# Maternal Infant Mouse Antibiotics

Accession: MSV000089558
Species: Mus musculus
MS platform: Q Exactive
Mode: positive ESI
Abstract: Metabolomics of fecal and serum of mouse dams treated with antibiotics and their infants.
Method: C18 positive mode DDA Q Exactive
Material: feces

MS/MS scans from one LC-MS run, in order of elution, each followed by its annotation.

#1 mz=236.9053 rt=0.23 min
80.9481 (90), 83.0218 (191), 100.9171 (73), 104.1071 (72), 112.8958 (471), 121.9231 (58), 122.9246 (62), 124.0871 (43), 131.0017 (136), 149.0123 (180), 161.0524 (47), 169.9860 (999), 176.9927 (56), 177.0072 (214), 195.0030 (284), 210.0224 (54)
No annotation.

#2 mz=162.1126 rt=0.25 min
56.0500 (24, C3H6N+), 60.0813 (185, C3H10N+), 70.0655 (52, C4H8N+), 84.0446 (126, C4H6NO+), 84.9599 (49), 85.0286 (63, C4H5O2+), 86.0602 (23, C4H8NO+), 98.0601 (24, C5H8NO+), 101.0598 (23, C5H9O2+), 102.0914 (74, C5H12NO+), 103.0391 (229, C4H7O3+), 112.0758 (40, C6H10NO+), 116.0707 (93, C5H10NO2+), 126.0915 (35, C7H12NO+), 130.0500 (43), 130.0864 (50, C6H12NO2+), 144.1021 (58, C7H14NO2+), 162.1126 (999, C7H16NO3+ precursor)
Composition C7H16NO3+; not identified further.

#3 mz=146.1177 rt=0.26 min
60.0561 (42), 60.0813 (286, C3H10N+), 84.0446 (478, C4H6NO+), 84.0810 (175, C5H10N+), 86.0602 (121, C4H8NO+), 86.0966 (140, C5H12N+), 87.0442 (632, C4H7O2+), 100.1121 (981, C6H14N+), 101.1155 (66), 102.0550 (161, C4H8NO2+), 104.0706 (66, C4H10NO2+), 119.0303 (58), 128.1071 (131, C7H14NO+), 130.0500 (163), 130.0864 (95, C6H12NO2+), 146.1177 (999, C7H16NO2+ precursor)
Composition C7H16NO2+; not identified further.

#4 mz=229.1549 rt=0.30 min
60.0813 (44, C3H10N+), 70.0655 (124, C4H8N+), 100.0758 (999, C5H10NO+), 114.0915 (95, C6H12NO+), 127.0326 (62), 142.0865 (94, C7H12NO2+), 213.1599 (47), 229.1550 (501, C11H21N2O3+ precursor)
Composition C11H21N2O3+; not identified further.
Possible structures (probability): Tmap, CC(C(=O)N1CCCC1C(=O)[O-])[N+](C)(C)C as [M]+, p=23%; C[N+](C)(C)CCC(=O)N1CCCC1C(=O)O as [M]+ (in silico), p=3%; something else, p=74%

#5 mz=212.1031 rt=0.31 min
70.0656 (999, C4H8N+), 84.0810 (207, C5H10N+), 87.0442 (397, C4H7O2+), 95.0605 (106, C5H7N2+), 105.0337 (142, C7H5O+), 108.0445 (303, C6H6NO+), 110.0602 (106, C6H8NO+), 116.0708 (296, C5H10NO2+), 124.0872 (342, C6H10N3+), 126.0552 (520, C6H8NO2+), 149.0598 (211), 151.0585 (114), 166.0978 (174, C8H12N3O+), 170.0927 (118, C7H12N3O2+), 194.0926 (220, C9H12N3O2+), 195.1132 (157), 195.1494 (96), 212.1031 (240, C9H14N3O3+ precursor)
C9H14N3O3+; most likely C9H13N3O3 as [M+H]+. No structure assigned. Class: Carboxylic acids and derivatives.

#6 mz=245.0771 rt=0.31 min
70.0655 (228), 84.0446 (155, C4H6NO+), 84.0810 (191), 86.0966 (150), 100.0394 (126, C4H6NO2+), 112.0507 (206), 115.0503 (149), 116.0707 (216), 125.0347 (999, C5H5N2O2+), 148.0395 (125, C8H6NO2+), 152.0708 (220), 155.0453 (663, C6H7N2O3+), 158.0814 (213), 163.0503 (287, C8H7N2O2+), 167.0453 (315, C7H7N2O3+), 179.0453 (407, C8H7N2O3+), 191.0453 (832, C9H7N2O3+), 209.0559 (798, C9H9N2O4+)
[M+H]+ of C9H12N2O6. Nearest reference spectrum Pseudouridine, OCC1OC(c2cnc(O)nc2O)C(O)C1O; the fit is partial, so an isomer is as likely. Compound class: Nucleosides, nucleotides, and analogues / Nucleoside and nucleotide analogues.

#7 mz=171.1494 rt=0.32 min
58.0657 (464, C3H8N+), 70.0655 (195, C4H8N+), 84.0446 (386, C4H6NO+), 84.0810 (63, C5H10N+), 96.0809 (71, C6H10N+), 100.0758 (874, C5H10NO+), 102.0551 (113), 112.0758 (76, C6H10NO+), 112.0870 (65), 114.0551 (233), 126.0915 (130, C7H12NO+), 128.9510 (116), 130.0501 (659), 134.0602 (77), 152.0708 (325), 153.0741 (133), 154.1228 (77, C9H16NO+), 171.1494 (999, C9H19N2O+ precursor)
C9H19N2O+; most likely C9H18N2O as [M+H]+. No structure assigned.

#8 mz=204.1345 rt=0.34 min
60.0813 (63, C3H10N+), 70.0655 (112, C4H8N+), 71.0495 (115, C4H7O+), 71.0607 (98, C3H7N2+), 84.0446 (39, C4H6NO+), 84.0810 (38, C5H10N+), 85.0286 (358, C4H5O2+), 98.0602 (51, C5H8NO+), 100.0758 (53, C5H10NO+), 112.0759 (43, C6H10NO+), 126.0551 (48, C6H8NO2+), 134.0814 (200, C5H12NO3+), 144.0657 (38, C6H10NO3+), 145.0497 (53), 158.1290 (382, C7H16N3O+), 186.0763 (42), 188.0919 (39), 204.1347 (999, C8H18N3O3+ precursor)
C8H18N3O3+; most likely C8H17N3O3 as [M+H]+. No structure assigned.
Possible structures for C8H17N3O3 [M+H]+ (probability): CN=C(NC)NCCCC(O)C(=O)O (in silico), p=19%; something else, p=81%

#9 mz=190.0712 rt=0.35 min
70.0655 (40, C4H8N+), 72.0811 (51, C4H10N+), 84.0446 (292, C4H6NO+), 86.0602 (54, C4H8NO+), 101.0599 (54, C5H9O2+), 102.0551 (153, C4H8NO2+), 112.0759 (46, C6H10NO+), 127.1232 (119), 130.0501 (999, C5H8NO3+ (*CC(NC(C)=O)C(=O)O)), 131.0534 (57), 134.0450 (45, C4H8NO4+), 144.1021 (51), 144.1385 (51), 148.0606 (150, C5H10NO4+), 154.1228 (59), 172.1335 (44)
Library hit: N-acetyl-dl-glutamic acid; C7H11NO5; [M+H]+; CC(=O)NC(CCC(=O)O)C(=O)O.

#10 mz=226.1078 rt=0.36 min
55.0548 (264, C4H7+), 59.0497 (43, C3H7O+), 83.0494 (99, C5H7O+), 84.0810 (65, C5H10N+), 101.0599 (518, C5H9O2+), 108.0445 (527, C6H6NO+), 126.0551 (999, C6H8NO2+), 127.0584 (72), 226.1077 (811, C11H16NO4+ precursor)
C11H16NO4+; most likely C11H15NO4 as [M+H]+. No structure assigned.
Possible structures for C11H15NO4 [M+H]+ (probability): 5-(3-hydroxy-2-methyl-4-oxo-1-pyridinyl)pentanoic acid, Cc1c(O)c(=O)ccn1CCCCC(=O)O, p=24%; something else, p=76%

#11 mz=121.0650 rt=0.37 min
53.0392 (16, C4H5+), 61.0401 (81), 74.0604 (30), 79.0183 (20, C5H3O+), 79.0545 (29, C6H7+), 91.0544 (205, C7H7+), 92.0577 (15), 93.0701 (360, C7H9+), 94.0734 (20), 95.0493 (104, C6H7O+), 103.0544 (236, C8H7+), 104.0578 (19), 105.0337 (16, C7H5O+), 121.0650 (999, C8H9O+ precursor)
Composition C8H9O+; not identified further.

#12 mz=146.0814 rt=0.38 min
72.0811 (180), 84.0446 (42), 86.0602 (999, C4H8NO+), 87.0442 (61, C4H7O2+), 87.0636 (48), 100.1122 (117), 112.1122 (50)
Tentative: 4-acetamidobutanoate (C6H11NO3, [M+H]+), CC(=O)NCCCC(=O)O, or a close isomer. Belongs to Carboxylic acids and derivatives.

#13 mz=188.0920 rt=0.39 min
72.0811 (114, C4H10N+), 84.0446 (689, C4H6NO+), 86.0966 (471, C5H12N+), 96.0808 (83, C6H10N+), 100.0758 (491, C5H10NO+), 110.0602 (474, C6H8NO+), 111.0442 (101, C6H7O2+), 124.0759 (153, C7H10NO+), 126.0551 (112, C6H8NO2+), 128.0708 (172, C6H10NO2+), 130.0501 (279, C5H8NO3+), 142.0865 (163, C7H12NO2+), 142.1229 (368), 144.1022 (123, C7H14NO2+), 144.1385 (329), 170.0814 (999, C8H12NO3+), 171.0846 (83), 188.0917 (98, C8H14NO4+ precursor)
Composition C8H14NO4+; not identified further. Class: Carboxylic acids and derivatives.

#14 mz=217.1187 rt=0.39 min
70.0655 (466, C4H8N+), 72.0811 (227, C4H10N+), 84.0810 (143, C5H10N+), 85.0286 (358, C4H5O2+), 99.0441 (84), 100.0758 (421), 101.0598 (86), 112.0758 (999, C6H10NO+), 115.0868 (72, C5H11N2O+), 130.0865 (111, C6H12NO2+), 142.1228 (88), 144.1021 (83, C7H14NO2+), 155.0704 (78), 155.1292 (97), 157.0973 (103, C7H13N2O2+), 172.0970 (80), 175.1080 (117, C7H15N2O3+), 199.1078 (107, C9H15N2O3+)
[M+H]+ of C9H16N2O4. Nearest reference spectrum 2,5-Bis(acetylamino)pentanoic acid, O=C(C)NCCCC(NC(C)=O)C(=O)O; the fit is partial, so an isomer is as likely.

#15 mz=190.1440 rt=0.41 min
58.0657 (131, C3H8N+), 60.0449 (90, C2H6NO+), 84.0809 (100, C5H10N+), 85.0650 (126, C5H9O+), 86.0602 (270, C4H8NO+), 86.0966 (294, C5H12N+), 110.0602 (509, C6H8NO+), 112.0758 (83, C6H10NO+), 126.0551 (176), 126.1279 (190, C8H16N+), 130.0501 (264), 130.0865 (102, C6H12NO2+), 132.0116 (103), 144.1021 (168, C7H14NO2+), 144.1385 (999, C8H18NO+), 145.1417 (94), 172.0969 (105), 190.1440 (305, C9H20NO3+ precursor)
C9H20NO3+; most likely C9H19NO3 as [M+H]+. No structure assigned. Class: Carboxylic acids and derivatives.
Possible structures for C9H19NO3 [M+H]+ (probability): CCC(C)C(NC(C)CO)C(=O)O, p=10%; something else, p=90%

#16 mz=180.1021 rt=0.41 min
87.0443 (93, C4H7O2+), 105.0337 (37, C7H5O+), 111.9685 (46), 121.0649 (20, C8H9O+), 124.0430 (24), 150.0552 (418, C8H8NO2+), 162.0916 (23, C10H12NO+), 180.1021 (999, C10H14NO2+ precursor)
Composition C10H14NO2+; not identified further.

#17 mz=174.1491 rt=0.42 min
55.0548 (33, C4H7+), 58.0657 (72, C3H8N+), 59.0735 (33), 60.0813 (256, C3H10N+), 69.0703 (42, C5H9+), 76.0396 (90, C2H6NO2+), 83.0494 (34, C5H7O+), 86.0602 (37, C4H8NO+), 87.0442 (49, C4H7O2+), 102.0550 (32, C4H8NO2+), 112.0759 (31, C6H10NO+), 114.0551 (37), 114.0915 (118, C6H12NO+), 116.0708 (35, C5H10NO2+), 128.0708 (42), 131.1182 (43), 158.0814 (57), 174.1491 (999, C9H20NO2+ precursor)
Composition C9H20NO2+; not identified further.
Possible structures for C9H20NO2 [M]+ (probability): 5-carboxypentyl(trimethyl)azanium, C[N+](C)(C)CCCCCC(=O)O, p=7%; Muscarine, CC1OC(C[N+](C)(C)C)CC1O, p=4%; something else, p=89%

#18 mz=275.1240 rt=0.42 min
70.0655 (758, C4H8N+), 112.0759 (999, C6H10NO+), 113.0793 (63), 115.0868 (48, C5H11N2O+), 159.0280 (108), 167.0817 (79, C8H11N2O2+), 175.1079 (63, C7H15N2O3+), 197.0923 (202, C9H13N2O3+), 215.1032 (67, C9H15N2O4+), 257.1136 (70, C11H17N2O5+)
C11H19N2O6+; most likely C11H18N2O6 as [M+H]+. No structure assigned. Class: Carboxylic acids and derivatives.
Possible structures for C11H18N2O6 [M+H]+ (probability): CC(=O)NCCCC(NC(=O)CCC(=O)O)C(=O)O (in silico), p=19%; CC(=O)NC(CCCNC(=O)CCC(=O)O)C(=O)O (in silico), p=5%; something else, p=76%

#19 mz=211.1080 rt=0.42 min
55.0548 (79, C4H7+), 84.0810 (100, C5H10N+), 101.0599 (231, C5H9O2+), 105.0337 (501, C7H5O+), 106.0370 (55), 110.0604 (88, C6H8NO+), 112.0395 (181, C5H6NO2+), 121.0650 (999, C8H9O+), 122.0683 (136), 140.0708 (68, C7H10NO2+), 149.0600 (765, C9H9O2+), 150.0632 (70), 152.0709 (482, C8H10NO2+), 162.0222 (55), 193.0974 (132, C10H13N2O2+), 194.0818 (60, C10H12NO3+), 194.0923 (57), 211.1080 (408, C10H15N2O3+ precursor)
Composition C10H15N2O3+; not identified further.
Possible structures for C10H11NO3 [M+NH4]+ (probability): 2-amino-4-oxo-4-phenylbutanoic acid, NC(CC(=O)c1ccccc1)C(=O)O, p=14%; something else, p=86%

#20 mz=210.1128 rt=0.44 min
55.0548 (146, C4H7+), 70.0655 (98, C4H8N+), 83.0494 (55, C5H7O+), 84.0810 (61, C5H10N+), 87.0442 (60, C4H7O2+), 101.0599 (284, C5H9O2+), 105.0337 (452, C7H5O+), 110.0602 (297, C6H8NO+), 112.0394 (131, C5H6NO2+), 121.0650 (999, C8H9O+), 122.0683 (104), 149.0599 (803, C9H9O2+), 152.0708 (141, C8H10NO2+), 162.0221 (55), 182.0814 (118, C9H12NO3+), 192.1020 (48, C11H14NO2+), 193.0974 (52), 210.1128 (484, C11H16NO3+ precursor)
C11H16NO3+; most likely C11H15NO3 as [M+H]+. No structure assigned.

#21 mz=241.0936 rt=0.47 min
55.0548 (62, C4H7+), 57.0341 (149, C3H5O+), 61.0112 (65), 72.0812 (111, C4H10N+), 97.0287 (126, C5H5O2+), 99.0442 (78, C5H7O2+), 101.0599 (194, C5H9O2+), 108.0447 (163, C6H6NO+), 110.0351 (408, C4H4N3O+), 117.0548 (69, C5H9O3+), 121.0650 (185), 122.0602 (165, C7H8NO+), 126.0917 (126, C7H12NO+), 127.0505 (573, C5H7N2O2+), 127.0617 (244, C4H7N4O+), 128.0457 (999, C4H6N3O2+), 140.0710 (68, C7H10NO2+), 223.1446 (87)
C9H13N4O4+; most likely C9H12N4O4 as [M+H]+. No structure assigned.
Possible structures (probability): Acadesine, NC(=O)c1ncn(C2OC(CO)C(O)C2O)c1N as [M+H-H2O]+, p=7%; NC(=O)c1ncn(C2=CC(O)C(CO)O2)c1N as [M+H]+ (in silico), p=5%; NC(=O)c1ncn(C2OC(CO)=CC2O)c1N as [M+H]+ (in silico), p=4%; something else, p=84%

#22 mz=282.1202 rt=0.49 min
55.0549 (159, C4H7+), 70.0655 (117, C4H8N+), 84.0810 (222, C5H10N+), 89.0599 (336, C4H9O2+), 101.0599 (223, C5H9O2+), 120.0809 (369, C8H10N+), 121.0650 (461, C8H9O+), 122.0714 (120, C6H8N3+), 123.0792 (162, C6H9N3+•), 136.0620 (126, C5H6N5+), 137.0460 (320, C5H5N4O+), 150.0779 (142, C6H8N5+), 151.0618 (593, C6H7N4O+), 166.0726 (999, C6H8N5O+), 167.0703 (94), 182.1177 (191), 195.1114 (120, C8H13N5O+•), 264.1233 (201)
Tentative composition C11H16N5O4+.

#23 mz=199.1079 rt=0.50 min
81.0338 (80, C5H5O+), 121.0650 (45, C8H9O+), 122.0602 (45, C7H8NO+), 125.0235 (232, C6H5O3+), 128.9508 (95), 131.9744 (60), 136.0759 (68, C8H10NO+), 139.0869 (185, C7H11N2O+), 140.0708 (999, C7H10NO2+), 141.0742 (64), 154.0864 (60, C8H12NO2+), 157.0974 (394, C7H13N2O2+), 164.0709 (74, C9H10NO2+), 182.0453 (49), 182.0814 (490, C9H12NO3+), 199.1080 (158, C9H15N2O3+ precursor)
C9H15N2O3+; most likely C9H14N2O3 as [M+H]+. No structure assigned.

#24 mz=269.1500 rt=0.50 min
55.0548 (62, C4H7+), 69.0452 (171, C3H5N2+), 70.0656 (14, C4H8N+), 83.0494 (14, C5H7O+), 83.0605 (11, C4H7N2+), 84.0809 (10, C5H10N+), 101.0599 (97, C5H9O2+), 105.0336 (11, C7H5O+), 118.0863 (13, C5H12NO2+), 151.0869 (12, C8H11N2O+), 152.0711 (30, C8H10NO2+), 153.0409 (18), 169.0974 (213, C8H13N2O2+), 170.1008 (18), 252.1236 (10, C13H18NO4+), 269.1499 (999, C13H21N2O4+ precursor)
Tentative composition C13H21N2O4+.
Possible structures for C13H21N2O4 [M]+ (probability): O=C(O)CCCCn1cc[n+](CCCCC(=O)O)c1 (in silico), p=17%; something else, p=83%

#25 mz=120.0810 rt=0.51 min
61.0401 (20), 91.0544 (23, C7H7+), 93.0700 (81, C7H9+), 103.0544 (213, C8H7+), 104.0577 (18), 120.0810 (999, C8H10N+ precursor)
Composition C8H10N+; not identified further.

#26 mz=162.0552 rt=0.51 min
81.0701 (35), 84.9599 (58), 85.0651 (30), 87.0443 (38), 101.0792 (19), 105.0337 (322, C7H5O+), 116.0497 (43, C8H6N+), 116.0707 (31), 127.0756 (16), 134.0602 (101, C8H8NO+), 144.0446 (56, C9H6NO+), 162.0552 (999, C9H8NO2+ precursor)
C9H8NO2+; most likely C9H7NO2 as [M+H]+. No structure assigned.

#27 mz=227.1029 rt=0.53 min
70.0656 (398, C4H8N+ pyrrolinium (proline/pyrrolidine immonium)), 84.0446 (534, C4H6NO+ (*C1CCC(=O)N1)), 84.0811 (42, C5H10N+), 116.0708 (999, C5H10NO2+), 117.0742 (53), 126.0552 (63, C6H8NO2+), 149.0601 (61), 181.0974 (156, C9H13N2O2+), 192.1132 (45), 209.0924 (204, C10H13N2O3+), 210.1239 (63), 227.1028 (277, C10H15N2O4+ precursor)
[M+H]+ of PyroGlu-Pro (C10H14N2O4); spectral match. C1(C(=O)O)CCCN1C(=O)C1CCC(=O)N1

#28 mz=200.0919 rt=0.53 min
70.0655 (70, C4H8N+), 93.0700 (72, C7H9+), 121.0649 (101, C8H9O+), 122.0602 (273, C7H8NO+), 125.0235 (97, C6H5O3+), 128.9511 (129), 131.9745 (146), 136.0760 (240, C8H10NO+), 138.0916 (62, C8H12NO+), 139.0868 (102), 140.0708 (999, C7H10NO2+), 141.0741 (103), 154.0865 (345, C8H12NO2+), 157.0974 (176), 159.0225 (102), 164.0707 (81, C9H10NO2+), 182.0814 (563, C9H12NO3+), 200.0919 (572, C9H14NO4+ precursor)
Composition C9H14NO4+; not identified further.

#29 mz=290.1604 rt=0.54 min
60.0813 (251, C3H10N+), 83.0494 (94, C5H7O+), 84.0810 (100, C5H10N+), 85.0286 (999, C4H5O2+), 86.0319 (50), 86.0966 (88, C5H12N+), 101.0598 (213, C5H9O2+), 111.0442 (395, C6H7O2+), 128.0711 (61, C6H10NO2+), 129.0548 (322, C6H9O3+), 143.1182 (106), 144.1019 (154, C7H14NO2+), 147.0656 (86, C6H11O4+), 173.1288 (75), 191.1182 (179), 213.0760 (219, C10H13O5+), 231.0868 (196, C10H15O6+), 290.1605 (901, C13H24NO6+ precursor)
Fragments are those of a acylcarnitine. Mass fits CAR 6:1;O2, C13H23NO6, as [M+H]+. Only the carbons, unsaturation and extra oxygens of the chain are known.
